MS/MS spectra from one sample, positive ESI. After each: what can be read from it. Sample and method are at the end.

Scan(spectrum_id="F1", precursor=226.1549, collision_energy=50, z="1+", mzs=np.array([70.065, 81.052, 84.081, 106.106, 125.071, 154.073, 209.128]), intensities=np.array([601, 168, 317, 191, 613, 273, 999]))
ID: Ion C11H20N3O2+, likely [M+H]+ of C11H19N3O2; structure open. Likely class: Carboxylic acids and derivatives. Elutes at 15.2 min.
Candidates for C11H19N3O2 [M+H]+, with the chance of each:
- NCCCCC1NC(=O)C2CCCN2C1=O, p=0.30
- none of these, p=0.70
Peaks:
- m/z 209.128 C11H17N2O2+ loss of NH3
- m/z 154.073 C7H10N2O2+•
- m/z 125.071 C6H9N2O+ loss of C5H11NO
- m/z 84.081 C5H10N+ loss of C6H10N2O2
- m/z 70.065 C4H8N+ loss of C7H12N2O2

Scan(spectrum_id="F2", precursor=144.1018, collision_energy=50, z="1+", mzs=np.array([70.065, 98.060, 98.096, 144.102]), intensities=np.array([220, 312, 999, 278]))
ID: The ion is C7H14NO2+. Elutes at 15.2 min.
Peaks:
- m/z 144.102 precursor
- m/z 98.096 C6H12N+ loss of CH2O2
- m/z 98.060 C5H8NO+ loss of C2H6O
- m/z 70.065 C4H8N+ loss of C3H6O2

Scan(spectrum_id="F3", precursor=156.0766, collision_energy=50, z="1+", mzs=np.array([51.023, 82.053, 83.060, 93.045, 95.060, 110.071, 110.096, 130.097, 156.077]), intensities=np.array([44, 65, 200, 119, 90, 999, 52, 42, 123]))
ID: C6H9N3O2, seen as [M+H]+. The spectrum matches histidine, C(c1cnc[nH]1)C(N)C(=O)O (MSI level 2). Elutes at 15.2 min.
Peaks:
- m/z 156.077 precursor
- m/z 110.071 C5H8N3+ histidine immonium
- m/z 95.060 C5H7N2+ loss of CH3NO2
- m/z 93.045 C5H5N2+ loss of CH5NO2
- m/z 83.060 C4H7N2+ (piece *Cc1cnc[nH]1)

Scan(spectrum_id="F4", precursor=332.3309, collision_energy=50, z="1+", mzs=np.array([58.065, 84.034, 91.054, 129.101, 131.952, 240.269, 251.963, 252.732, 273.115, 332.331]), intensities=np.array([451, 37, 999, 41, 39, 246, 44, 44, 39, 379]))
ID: Benzyl-dimethyl-tetradecylammonium, CCCCCCCCCCCCCC[N+](C)(C)Cc1ccccc1 or a close isomer (C23H42N, [M]+). Elutes at 15.2 min.
Candidates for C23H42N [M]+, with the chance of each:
- Benzyl-dimethyl-tetradecylammonium, CCCCCCCCCCCCCC[N+](C)(C)Cc1ccccc1, p=0.95
- none of these, p=0.05
Peaks:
- m/z 332.331 precursor
- m/z 240.269 C16H34N+ loss of C7H8
- m/z 91.054 C7H7+
- m/z 58.065 C3H8N+

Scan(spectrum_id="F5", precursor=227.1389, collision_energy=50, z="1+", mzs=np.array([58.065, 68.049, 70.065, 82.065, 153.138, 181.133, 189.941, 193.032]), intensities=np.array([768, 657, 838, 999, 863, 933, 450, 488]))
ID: Ion C11H19N2O3+, likely [M+H]+ of C11H18N2O3; structure open. Likely class: Carboxylic acids and derivatives. Elutes at 15.2 min.
Peaks:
- m/z 181.133 C10H17N2O+ loss of CH2O2
- m/z 153.138 C9H17N2+ loss of C2H2O3
- m/z 82.065 C5H8N+ loss of C6H11NO3
- m/z 70.065 C4H8N+ loss of C7H11NO3
- m/z 68.049 C4H6N+ loss of C7H13NO3
- m/z 58.065 C3H8N+ loss of C8H11NO3

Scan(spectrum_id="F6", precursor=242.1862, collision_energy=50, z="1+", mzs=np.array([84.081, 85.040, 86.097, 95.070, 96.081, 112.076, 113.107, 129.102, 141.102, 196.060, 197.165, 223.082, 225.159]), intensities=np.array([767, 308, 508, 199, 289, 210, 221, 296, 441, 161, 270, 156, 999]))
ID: Ion C12H24N3O2+, likely [M+H]+ of C12H23N3O2; structure open. Elutes at 15.3 min.
Candidates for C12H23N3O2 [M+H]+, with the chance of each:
- 3-(4-aminobutyl)-6-(2-methylpropyl)piperazine-2,5-dione, CC(C)CC1NC(=O)C(CCCCN)NC1=O, p=0.23
- 3-(4-aminobutyl)-6-[(2S)-butan-2-yl]piperazine-2,5-dione, CCC(C)C1NC(=O)C(CCCCN)NC1=O (in silico), p=0.04
- none of these, p=0.73
Peaks:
- m/z 225.159 C12H21N2O2+ loss of NH3
- m/z 197.165 C11H21N2O+ loss of CH3NO
- m/z 141.102 C7H13N2O+ loss of C5H11NO
- m/z 129.102 C6H13N2O+ loss of C6H11NO
- m/z 113.107 C6H13N2+ loss of C6H11NO2
- m/z 112.076 C6H10NO+ loss of C6H14N2O
- m/z 96.081 C6H10N+ loss of C6H14N2O2
- m/z 86.097 C5H12N+ loss of C7H12N2O2
- m/z 85.040 C3H5N2O+ loss of C9H19NO
- m/z 84.081 C5H10N+ loss of C7H14N2O2

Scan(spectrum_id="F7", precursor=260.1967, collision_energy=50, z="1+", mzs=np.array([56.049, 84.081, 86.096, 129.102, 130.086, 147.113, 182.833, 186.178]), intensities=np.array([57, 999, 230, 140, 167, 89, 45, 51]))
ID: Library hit: H-Lys-Leu-OH; C12H25N3O3; [M+H]+; CC(C)CC(NC(=O)C(N)CCCCN)C(=O)O. Ambiguous: Lysyl-Isoleucine (CCC(C)C(NC(=O)C(N)CCCCN)C(=O)O) fits too. Elutes at 15.2 min.
Peaks:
- m/z 147.113 C6H15N2O2+ loss of C6H11NO
- m/z 130.086 C6H12NO2+ loss of C6H14N2O
- m/z 129.102 C6H13N2O+ loss of C6H13NO2
- m/z 86.096 C5H12N+ loss of C7H14N2O3
- m/z 84.081 C5H10N+ loss of C7H16N2O3
- m/z 56.049 C3H6N+

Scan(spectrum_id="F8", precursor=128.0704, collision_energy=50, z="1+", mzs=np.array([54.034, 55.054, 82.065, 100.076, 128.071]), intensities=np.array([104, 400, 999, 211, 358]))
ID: The ion is C6H10NO2+. Elutes at 15.3 min.
Candidates, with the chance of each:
- O=C(O)C1=NCCCC1 as [M+H]+, p=0.31
- Isoguvacine, O=C(O)C1=CCNCC1 as [M+H]+, p=0.07
- O=C(O)C1CCC(O)CN1 as [M+H-H2O]+, p=0.04
- 4-Methylene-proline, C=C1CNC(C(=O)O)C1 as [M+H]+, p=0.04
- none of these, p=0.54
Peaks:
- m/z 128.071 precursor
- m/z 100.076 C5H10NO+ loss of CO
- m/z 82.065 C5H8N+ loss of CH2O2
- m/z 55.054 C4H7+ loss of C2H3NO2
- m/z 54.034 C3H4N+ loss of C3H6O2

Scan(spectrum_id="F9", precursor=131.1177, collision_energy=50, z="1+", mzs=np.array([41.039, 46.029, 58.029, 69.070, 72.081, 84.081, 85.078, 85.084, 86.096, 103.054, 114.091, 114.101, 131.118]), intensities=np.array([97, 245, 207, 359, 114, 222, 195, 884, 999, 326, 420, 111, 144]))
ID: Ion C6H15N2O+, likely [M+H]+ of C6H14N2O; structure open. Elutes at 15.2 min.
Candidates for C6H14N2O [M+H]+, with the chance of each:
- N-(5-aminopentyl)formamide, NCCCCCNC=O, p=0.45
- none of these, p=0.55
Peaks:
- m/z 131.118 precursor
- m/z 114.091 C6H12NO+ loss of NH3
- m/z 86.096 C5H12N+ loss of CH3NO
- m/z 84.081 C5H10N+ loss of CH5NO
- m/z 72.081 C4H10N+ loss of C2H5NO
- m/z 69.070 C5H9+ loss of CH6N2O
- m/z 58.029 C2H4NO+ loss of C4H11N
- m/z 46.029 CH4NO+ loss of C5H11N
- m/z 41.039 C3H5+ loss of C3H10N2O

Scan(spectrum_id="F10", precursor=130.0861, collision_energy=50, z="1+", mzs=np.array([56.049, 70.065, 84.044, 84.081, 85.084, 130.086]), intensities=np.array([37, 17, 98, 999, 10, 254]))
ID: The ion is C6H12NO2+. Likely class: Carboxylic acids and derivatives. Elutes at 15.2 min.
Peaks:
- m/z 130.086 precursor
- m/z 84.081 C5H10N+ loss of CH2O2
- m/z 84.044 C4H6NO+ loss of C2H6O

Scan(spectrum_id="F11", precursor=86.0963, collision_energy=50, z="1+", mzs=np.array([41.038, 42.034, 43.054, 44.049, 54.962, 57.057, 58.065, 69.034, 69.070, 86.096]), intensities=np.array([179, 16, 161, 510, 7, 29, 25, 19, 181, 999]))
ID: The ion is C5H12N+. Elutes at 15.3 min.
Peaks:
- m/z 86.096 precursor
- m/z 69.070 C5H9+ loss of NH3
- m/z 58.065 C3H8N+ loss of C2H4
- m/z 44.049 C2H6N+ loss of C3H6
- m/z 43.054 C3H7+ loss of C2H5N
- m/z 41.038 C3H5+ loss of C2H7N

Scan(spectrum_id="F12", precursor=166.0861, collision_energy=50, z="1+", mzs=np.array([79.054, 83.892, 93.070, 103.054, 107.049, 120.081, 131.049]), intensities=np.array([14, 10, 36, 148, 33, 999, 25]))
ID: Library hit: Phenylalanine; C9H11NO2; [M+H]+; c1ccc(CC(N)C(=O)O)cc1. Elutes at 15.3 min.
Peaks:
- m/z 131.049 C9H7O+ loss of H2O + NH3
- m/z 120.081 C8H10N+ loss of CH2O2
- m/z 107.049 C7H7O+ loss of C2H5NO
- m/z 103.054 C8H7+ loss of CH5NO2
- m/z 93.070 C7H9+ loss of C2H3NO2
- m/z 79.054 C6H7+ loss of C3H5NO2

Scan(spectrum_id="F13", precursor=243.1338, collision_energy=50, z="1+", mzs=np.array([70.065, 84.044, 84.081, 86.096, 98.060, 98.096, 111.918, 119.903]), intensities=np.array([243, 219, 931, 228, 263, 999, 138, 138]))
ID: The ion is C11H19N2O4+. Elutes at 15.2 min.
Peaks:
- m/z 98.096 C6H12N+ loss of C5H7NO4
- m/z 98.060 C5H8NO+ loss of C6H11NO3
- m/z 86.096 C5H12N+ loss of C6H7NO4
- m/z 84.081 C5H10N+ loss of C6H9NO4
- m/z 84.044 C4H6NO+ loss of C7H13NO3
- m/z 70.065 C4H8N+ loss of C7H11NO4

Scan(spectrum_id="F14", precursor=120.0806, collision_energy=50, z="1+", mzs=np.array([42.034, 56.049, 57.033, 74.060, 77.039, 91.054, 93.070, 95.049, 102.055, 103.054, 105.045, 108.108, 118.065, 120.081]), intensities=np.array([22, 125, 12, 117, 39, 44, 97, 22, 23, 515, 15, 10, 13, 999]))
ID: The ion is C8H10N+. May be an in-source fragment. Elutes at 15.2 min.
Peaks:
- m/z 120.081 precursor
- m/z 103.054 C8H7+ loss of NH3
- m/z 93.070 C7H9+ loss of HCN
- m/z 91.054 C7H7+ loss of CH3N
- m/z 77.039 C6H5+ loss of C2H5N
- m/z 56.049 C3H6N+ loss of C5H4
- m/z 42.034 C2H4N+ loss of C6H6

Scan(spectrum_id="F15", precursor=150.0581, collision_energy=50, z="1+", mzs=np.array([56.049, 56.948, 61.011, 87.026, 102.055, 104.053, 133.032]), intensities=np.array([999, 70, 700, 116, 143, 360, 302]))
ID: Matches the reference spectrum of Methionine. Formula C5H11NO2S, ion [M+H]+, structure CSCCC(N)C(=O)O. Elutes at 15.2 min.
Peaks:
- m/z 133.032 C5H9O2S+ loss of NH3
- m/z 104.053 C4H10NS+ loss of CH2O2
- m/z 102.055 C4H8NO2+ loss of CH4S
- m/z 87.026 C4H7S+ loss of CH5NO2
- m/z 61.011 C2H5S+ loss of C3H7NO2
- m/z 56.049 C3H6N+ loss of C2H6O2S

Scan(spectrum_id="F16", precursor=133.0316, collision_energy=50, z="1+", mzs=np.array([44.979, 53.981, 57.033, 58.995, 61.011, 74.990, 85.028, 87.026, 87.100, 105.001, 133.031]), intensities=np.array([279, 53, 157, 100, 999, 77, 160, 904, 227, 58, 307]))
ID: The ion is C5H9O2S+. Elutes at 15.2 min.
Peaks:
- m/z 133.031 precursor
- m/z 105.001 C3H5O2S+ loss of C2H4
- m/z 87.026 C4H7S+ loss of CH2O2
- m/z 85.028 C4H5O2+ loss of CH4S
- m/z 74.990 C2H3OS+ loss of C3H6O
- m/z 61.011 C2H5S+ loss of C3H4O2
- m/z 58.995 C2H3S+ loss of C3H6O2
- m/z 57.033 C3H5O+ loss of C2H4OS
- m/z 44.979 CHS+ loss of C4H8O2

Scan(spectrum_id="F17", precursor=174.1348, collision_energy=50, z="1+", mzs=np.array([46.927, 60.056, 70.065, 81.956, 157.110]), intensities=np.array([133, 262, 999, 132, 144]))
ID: Ion C6H16N5O+, likely [M+H]+ of C6H15N5O; structure open. Elutes at 15.2 min.
Candidates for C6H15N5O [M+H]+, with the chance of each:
- 2-amino-5-carbamimidamidopentanimidic acid, N=C(N)NCCCC(N)C(N)=O, p=0.47
- 1-(4-aminobutyl)-3-(diaminomethylidene)urea, NCCCCNC(=O)N=C(N)N, p=0.03
- 2-[(4S)-4-hydrazinyl-5-oxopentyl]guanidine, NNC(C=O)CCCN=C(N)N, p=0.03
- none of these, p=0.47
Peaks:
- m/z 70.065 C4H8N+ loss of C2H8N4O

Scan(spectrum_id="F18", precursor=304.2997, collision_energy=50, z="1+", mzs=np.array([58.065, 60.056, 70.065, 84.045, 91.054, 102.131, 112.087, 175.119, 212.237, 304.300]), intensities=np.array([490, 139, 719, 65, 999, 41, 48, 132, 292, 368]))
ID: Benzododecinium, CCCCCCCCCCCC[N+](C)(C)Cc1ccccc1 or a close isomer (C21H38N, [M]+). Likely class: Benzene and substituted derivatives. Elutes at 15.3 min.
Candidates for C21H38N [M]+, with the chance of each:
- Benzododecinium, CCCCCCCCCCCC[N+](C)(C)Cc1ccccc1, p=0.92
- none of these, p=0.08
Peaks:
- m/z 304.300 precursor
- m/z 212.237 C14H30N+ loss of C7H8
- m/z 91.054 C7H7+
- m/z 70.065 C4H8N+
- m/z 58.065 C3H8N+

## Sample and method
Organism: Escherichia coli
Mass spectrometer: Thermo Orbitrap Exploris 240
Time: 0 h
Dose: 4x MIC
Strain: clinical isolate
Material: culture supernatant
Project: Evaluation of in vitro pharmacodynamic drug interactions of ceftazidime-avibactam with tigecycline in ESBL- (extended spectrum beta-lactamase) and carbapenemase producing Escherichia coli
